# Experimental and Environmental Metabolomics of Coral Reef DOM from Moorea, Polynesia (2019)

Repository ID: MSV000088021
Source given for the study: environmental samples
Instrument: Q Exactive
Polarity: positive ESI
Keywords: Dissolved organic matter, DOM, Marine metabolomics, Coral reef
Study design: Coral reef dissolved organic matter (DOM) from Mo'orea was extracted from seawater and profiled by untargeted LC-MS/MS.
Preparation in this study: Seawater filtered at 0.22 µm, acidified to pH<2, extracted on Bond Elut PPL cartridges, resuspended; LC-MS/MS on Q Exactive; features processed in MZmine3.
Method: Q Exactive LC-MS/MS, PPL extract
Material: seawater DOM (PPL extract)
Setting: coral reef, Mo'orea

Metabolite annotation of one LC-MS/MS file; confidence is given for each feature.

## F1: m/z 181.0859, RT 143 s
# ++++ (over 70%)
121.1011,135.0807 [C9H11O+],181.0863 [precursor]
# +++ (30 to 70%)
93.0699 [C7H9+],95.0492 [C6H7O+],99.0441 [C5H7O2+],107.0856 [C8H11+],121.0649 [C8H9O+],123.0441 [C7H7O2+],123.0805,124.0507,139.0759 [C8H11O2+],163.0758 [C10H11O2+],163.1238
# ++ (10 to 30%)
79.0545 [C6H7+],81.0701 [C6H9+],82.9893,83.0493 [C5H7O+],91.0542 [C7H7+],97.0648 [C6H9O+],109.0648 [C7H9O+],111.0805 [C7H11O+],117.0699 [C9H9+],123.0202,135.0917,135.1164,136.0757,139.0872,142.0614,145.1011,153.0914 [C9H13O2+],153.1029,163.0875,163.1121,164.0708,164.1156
Annotation?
The ion is C10H13O3+. Confidence 1.00.

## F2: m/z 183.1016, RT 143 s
# ++++ (over 70%)
99.0441 [C5H7O2+],123.0805,125.0598 [C7H9O2+],165.0911 [C10H13O2+]
# +++ (30 to 70%)
93.0699 [C7H9+],95.0856 [C7H11+],97.0649 [C6H9O+],137.0961 [C9H13O+],183.1014 [precursor]
# ++ (10 to 30%)
81.0701 [C6H9+],95.0492 [C6H7O+],109.1012 [C8H13+],119.0856 [C9H11+],127.0754 [C7H11O2+],141.0911 [C8H13O2+],147.0805 [C10H11O+],155.1067 [C9H15O2+]
# + (up to 10%)
79.0544 [C6H7+],83.0493 [C5H7O+],85.0286,85.0648,91.0543,101.0598 [C5H9O2+],105.0700 [C8H9+],107.0491,107.0856,109.0649 [C7H9O+],113.0597 [C6H9O2+],113.9638,121.0649,121.1016,123.0443 [C7H7O2+],124.0473,131.9744,137.0606 [C8H9O2+]
What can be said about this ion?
The ion is C10H15O3+. Confidence 1.00.

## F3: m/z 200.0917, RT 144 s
# ++++ (over 70%)
99.0442 [C5H7O2+]
# +++ (30 to 70%)
141.0547 [C7H9O3+]
# ++ (10 to 30%)
140.0707 [C7H10NO2+]
# + (up to 10%)
95.0492,123.0441 [C7H7O2+]
Best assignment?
The ion is C9H14NO4+. Confidence 1.00.

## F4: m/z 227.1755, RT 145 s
# ++++ (over 70%)
227.1756 [precursor]
# +++ (30 to 70%)
100.1122 [C6H14N+],209.1652 [C12H21N2O+]
# ++ (10 to 30%)
96.0809 [C6H10N+],114.0915 [C6H12NO+]
# + (up to 10%)
79.0544 [C6H7+],81.0701 [C6H9+],85.0649 [C5H9O+],93.0700 [C7H9+],95.0492 [C6H7O+],95.0857 [C7H11+],97.0649 [C6H9O+],99.0442 [C5H7O2+],107.0858 [C8H11+],109.0649 [C7H9O+],113.1073 [C6H13N2+],121.0650 [C8H9O+],121.1013,123.0805,125.0598 [C7H9O2+],125.0963 [C8H13O+],126.0551 [C6H8NO2+],131.0859 [C10H11+],135.0804 [C9H11O+],139.0753 [C8H11O2+],145.1011 [C11H13+],149.0600,149.0963 [C10H13O+],151.0756,163.0754,163.1123 [C11H15O+],167.0705,167.1068 [C10H15O2+],181.0858,191.1068,209.1146
Identity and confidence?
The ion is C12H23N2O2+. Confidence 0.99.

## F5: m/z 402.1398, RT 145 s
# ++++ (over 70%)
367.1031 [C17H19O9+]
# +++ (30 to 70%)
303.0865 [C16H15O6+],321.0977 [C16H17O7+],339.1086 [C16H19O8+],349.0917 [C17H17O8+],349.1292,367.1405,385.1112
# ++ (10 to 30%)
157.1015 [C12H13+],175.0758 [C11H11O2+],189.0913 [C12H13O2+],203.1069 [C13H15O2+],213.0910 [C14H13O2+],219.1027 [C13H15O3+],229.0863 [C14H13O3+],231.1021 [C14H15O3+],241.1229 [C16H17O2+],247.0969 [C14H15O4+],257.0804 [C15H13O4+],257.1171 [C16H17O3+],259.0967 [C15H15O4+],275.0912 [C15H15O5+],275.1275 [C16H19O4+],285.0763 [C16H13O5+],285.1122,293.1031 [C15H17O6+],303.1227,307.0821 [C15H15O7+],307.1194,321.0606 [C15H13O8+],321.1338,331.0811 [C17H15O7+],331.1182,385.1524
# + (up to 10%)
159.0805 [C11H11O+],305.1021 [C16H17O6+]
What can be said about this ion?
C17H24NO10+; most likely C17H20O10 as [M+NH4]+. No structure assigned. Confidence 0.98.

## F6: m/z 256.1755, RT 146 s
# ++++ (over 70%)
89.0598 [C4H9O2+ from *CCOCCO],239.1491 [C10H23O6+]
# +++ (30 to 70%)
133.0860 [C6H13O3+ from *CCOCCOCCO]
# + (up to 10%)
107.0703,151.0967 [C6H15O4+ from *OCCOCCOCCO],177.1122 [C8H17O4+ from *CCOCCOCCOCCO],195.1228 [C8H19O5+ from *OCCOCCOCCOCCO],221.1173
What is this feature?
[M+NH4]+ of C10H22O6: pentaethylene glycol, OCCOCCOCCOCCOCCO. Confidence 0.91.
Chance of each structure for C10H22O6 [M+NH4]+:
- 0.91 pentaethylene glycol, OCCOCCOCCOCCOCCO
- 0.09 not listed

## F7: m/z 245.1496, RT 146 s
# ++++ (over 70%)
99.0441 [C5H7O2+],141.0546 [C7H9O3+]
# +++ (30 to 70%)
140.0706 [C7H10NO2+]
# ++ (10 to 30%)
93.0701 [C7H9+],95.0492 [C6H7O+],95.0857 [C7H11+],107.0854 [C8H11+],109.0649 [C7H9O+],123.0438 [C7H7O2+],149.0961 [C10H13O+],158.0811 [C7H12NO3+],167.1066 [C10H15O2+],182.0814 [C9H12NO3+],200.0919 [C9H14NO4+],227.0819
# + (up to 10%)
81.0700 [C6H9+],86.0966 [C5H12N+],97.0650 [C6H9O+],105.0701 [C8H9+],111.0443 [C6H7O2+],119.0856 [C9H11+],121.0647 [C8H9O+],121.1014,123.0806,125.0599 [C7H9O2+],125.0965 [C8H13O+],131.0859 [C10H11+],139.0756 [C8H11O2+],143.0858,151.0756 [C9H11O2+],153.0912 [C9H13O2+],167.0705 [C9H11O3+],181.0859 [C10H13O3+],185.0962,199.1116,209.1173
Which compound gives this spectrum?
The ion is C11H21N2O4+. Confidence 0.98.

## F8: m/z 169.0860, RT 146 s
# ++++ (over 70%)
109.0649 [C7H9O+]
# +++ (30 to 70%)
81.0701 [C6H9+],95.0492 [C6H7O+],95.0856 [C7H11+],111.0441 [C6H7O2+],123.0805,141.0911 [C8H13O2+],151.0755 [C9H11O2+]
# ++ (10 to 30%)
79.0545 [C6H7+],97.0649 [C6H9O+],99.0441 [C5H7O2+],105.0699 [C8H9+],107.0856 [C8H11+],111.0805 [C7H11O+],125.0598 [C7H9O2+],127.0755 [C7H11O2+],133.0649 [C9H9O+],169.0859 [precursor]
# + (up to 10%)
81.0337,83.0493 [C5H7O+],85.0286,85.0651,91.0544 [C7H7+],93.0699 [C7H9+],99.0804 [C6H11O+],109.1013,110.0601,113.0596,123.0443,123.1166,125.0962,127.1115,133.1009,137.0603,151.0402,151.1115
Best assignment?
The ion is C9H13O3+. Confidence 1.00.

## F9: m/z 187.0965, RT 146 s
# ++++ (over 70%)
141.0910 [C8H13O2+]
# +++ (30 to 70%)
81.0701 [C6H9+],99.0805 [C6H11O+],109.0649 [C7H9O+],123.0805,127.0754 [C7H11O2+],169.0860 [C9H13O3+]
# ++ (10 to 30%)
95.0856 [C7H11+],97.0648 [C6H9O+],111.0441,151.0755 [C9H11O2+]
# + (up to 10%)
79.0545 [C6H7+],83.0492,85.0650,90.9477,93.0701 [C7H9+],95.0492 [C6H7O+],99.0442,105.0700,107.0856,109.1010 [C8H13+],111.0801 [C7H11O+],113.0598 [C6H9O2+],113.0960 [C7H13O+],123.9452,125.0597,125.0962,128.9506,129.0546,133.0644,137.0598 [C8H9O2+],152.0789,163.9402,170.1176
Best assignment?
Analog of Hydroxyphenyllactic acid (O=C(O)C(O)Cc1ccc(O)cc1); mass difference +4.0313, +H4. Ion C9H15O4+, neutral C9H14O4. The link is tentative.

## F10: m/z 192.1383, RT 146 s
# ++++ (over 70%)
119.0493 [C8H7O+],192.1384 [precursor]
# + (up to 10%)
91.0543,100.0759 [C5H10NO+],109.0648 [C7H9O+],139.0755,157.0862,174.0904
Identity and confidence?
The ion is C12H18NO+. Confidence 1.00.

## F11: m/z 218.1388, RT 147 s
# ++++ (over 70%)
183.1017 [C10H15O3+]
# +++ (30 to 70%)
165.0911 [C10H13O2+]
# ++ (10 to 30%)
99.0441 [C5H7O2+],123.0804,155.1066 [C9H15O2+]
# + (up to 10%)
81.0701,93.0700,95.0492,95.0856 [C7H11+],97.0649,109.1012,113.0962,119.0855 [C9H11+],125.0597 [C7H9O2+],127.0754 [C7H11O2+],137.0598 [C8H9O2+],137.0961 [C9H13O+],138.0549,141.0910 [C8H13O2+],147.0806 [C10H11O+],151.0754,155.0705,156.1383,169.0859,183.0677,201.1122
Which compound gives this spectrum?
C10H20NO4+; most likely C10H16O4 as [M+NH4]+. No structure assigned. Confidence 0.97.
Chance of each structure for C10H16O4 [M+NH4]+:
- 0.12 6,9-dioxo-decanoic acid, CC(=O)CCC(=O)CCCCC(=O)O
- 0.88 not listed

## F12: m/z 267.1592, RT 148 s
# ++++ (over 70%)
99.0441 [C5H7O2+],209.1172 [C12H17O3+],249.1235,249.1492 [C15H21O3+]
# +++ (30 to 70%)
95.0492 [C6H7O+],109.0650 [C7H9O+],123.0805,149.0963 [C10H13O+],173.0964 [C12H13O+],189.1275 [C13H17O+],191.1064 [C12H15O2+],231.1127,231.1382 [C15H19O2+],250.1073
# ++ (10 to 30%)
93.0700 [C7H9+],95.0857 [C7H11+],101.0598 [C5H9O2+],105.0699 [C8H9+],107.0857 [C8H11+],111.0806 [C7H11O+],119.0857 [C9H11+],121.1012,125.0599 [C7H9O2+],133.1014 [C10H13+],135.0803 [C9H11O+],139.0759 [C8H11O2+],145.1013 [C11H13+],147.0804 [C10H11O+],161.0960 [C11H13O+],167.1068 [C10H15O2+],171.1164 [C13H15+],189.0906 [C12H13O2+],203.1434 [C14H19O+],207.1015 [C12H15O3+],207.1371 [C13H19O2+],222.1127
Best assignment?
The ion is C15H23O4+. Confidence 1.00.
Chance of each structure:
- 0.15 CC1=COC2OC3(C)CCC4C(C)CCC1C24OO3 as [M+H]+
- 0.12 Dihydroartemisinin, CC1CCC2C(C)C(O)OC3OC4(C)CCC1C32OO4 as [M+H-H2O]+
- 0.73 not listed

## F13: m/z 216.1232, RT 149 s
# ++++ (over 70%)
181.0860 [C10H13O3+]
# +++ (30 to 70%)
141.0547 [C7H9O3+],199.0967 [C10H15O4+]
# ++ (10 to 30%)
93.0700 [C7H9+],95.0492 [C6H7O+],111.0804 [C7H11O+],135.0806 [C9H11O+],139.0753 [C8H11O2+],153.0912 [C9H13O2+],163.0755 [C10H11O2+],181.1211
# + (up to 10%)
97.0650 [C6H9O+],99.0442 [C5H7O2+],107.0857,109.0647,121.0649 [C8H9O+],121.1012,125.0598,135.1169,154.1228,163.1119,198.1126,198.1492,216.1223 [precursor]
Which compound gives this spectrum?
C10H18NO4+; most likely C10H14O4 as [M+NH4]+. No structure assigned. Confidence 0.99.

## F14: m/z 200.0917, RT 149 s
# ++++ (over 70%)
99.0440 [C5H7O2+]
# +++ (30 to 70%)
141.0545 [C7H9O3+]
# ++ (10 to 30%)
140.0706 [C7H10NO2+]
# + (up to 10%)
95.0491,123.0440 [C7H7O2+]
Best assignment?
The ion is C9H14NO4+. Confidence 1.00.

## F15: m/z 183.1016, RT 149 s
# ++++ (over 70%)
99.0440 [C5H7O2+],123.0804,125.0597 [C7H9O2+],165.0910 [C10H13O2+]
# +++ (30 to 70%)
93.0699 [C7H9+],95.0855 [C7H11+],97.0648 [C6H9O+],137.0961 [C9H13O+],183.1012 [precursor]
# ++ (10 to 30%)
81.0700 [C6H9+],95.0492 [C6H7O+],109.1012 [C8H13+],119.0855 [C9H11+],127.0753 [C7H11O2+],137.0599 [C8H9O2+],141.0909 [C8H13O2+],147.0804 [C10H11O+],155.1067 [C9H15O2+]
# + (up to 10%)
79.0544 [C6H7+],83.0493 [C5H7O+],85.0286 [C4H5O2+],85.0649 [C5H9O+],91.0542,101.0597 [C5H9O2+],105.0699 [C8H9+],107.0491,107.0856,109.0648 [C7H9O+],113.0597 [C6H9O2+],113.9637,121.0648,121.1012,123.0441 [C7H7O2+],124.0474,131.9741,165.0547
What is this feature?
The ion is C10H15O3+. Confidence 1.00.

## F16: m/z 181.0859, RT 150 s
# ++++ (over 70%)
135.0804 [C9H11O+],181.0859 [precursor]
# +++ (30 to 70%)
82.9893,93.0699 [C7H9+],95.0491 [C6H7O+],99.0441 [C5H7O2+],107.0855 [C8H11+],121.0648 [C8H9O+],121.1012,123.0205,123.0440 [C7H7O2+],124.0506,135.0916,139.0754 [C8H11O2+],163.0751 [C10H11O2+],163.0869
# ++ (10 to 30%)
79.0544 [C6H7+],81.0701 [C6H9+],83.0493 [C5H7O+],91.0543 [C7H7+],97.0648 [C6H9O+],107.0492 [C7H7O+],109.0649 [C7H9O+],111.0805 [C7H11O+],123.0803,135.1165,136.0755,139.0865,142.0611,145.1007,153.0908 [C9H13O2+],153.1025,163.1117,164.0706
# + (up to 10%)
95.0856 [C7H11+],117.0699 [C9H9+]
Annotation?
The ion is C10H13O3+. Confidence 1.00.

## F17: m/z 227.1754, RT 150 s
# ++++ (over 70%)
114.0914 [C6H12NO+],227.1754 [precursor]
# +++ (30 to 70%)
100.1121 [C6H14N+]
# ++ (10 to 30%)
96.0807 [C6H10N+],209.1650 [C12H21N2O+]
# + (up to 10%)
79.0544,81.0701,83.0857,93.0700,95.0491,95.0855,97.0649,99.0441 [C5H7O2+],105.0699,107.0855 [C8H11+],109.0648 [C7H9O+],113.1073,121.1012,123.0805,125.0597,125.0961,131.0856,135.0804,139.0753,145.1013,149.0962 [C10H13O+],151.0755,153.0914,163.0754,163.1115,167.0700,167.1067 [C10H15O2+],181.0855,191.1064,199.1187,209.1176
What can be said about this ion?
The ion is C12H23N2O2+. Confidence 0.99.

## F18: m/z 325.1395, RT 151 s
# ++++ (over 70%)
307.1296 [C15H19N2O5+],325.1405 [precursor]
# ++ (10 to 30%)
99.0441 [C5H7O2+],109.0649 [C7H9O+],140.0711 [C7H10NO2+],261.1228 [C14H17N2O3+],262.1082 [C14H16NO4+],279.1346 [C14H19N2O4+],280.1170,289.1185 [C15H17N2O4+],290.1019 [C15H16NO5+],307.0930,308.1162
# + (up to 10%)
93.0702 [C7H9+],95.0495 [C6H7O+],95.0859 [C7H11+],97.0652 [C6H9O+],121.0652 [C8H9O+],123.0807,124.0763 [C7H10NO+],135.0810 [C9H11O+],138.0921 [C8H12NO+],139.0760 [C8H11O2+],145.1018 [C11H13+],147.1175 [C11H15+],173.0965 [C12H13O+],175.1125 [C12H15O+],177.0916 [C11H13O2+],190.1235 [C12H16NO+],191.1073 [C12H15O2+],218.1189,234.1135 [C13H16NO3+],246.1133 [C14H16NO3+],265.1185 [C13H17N2O4+],293.1143 [C14H17N2O5+],307.1615
What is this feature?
The ion is C15H21N2O6+. Confidence 0.99.
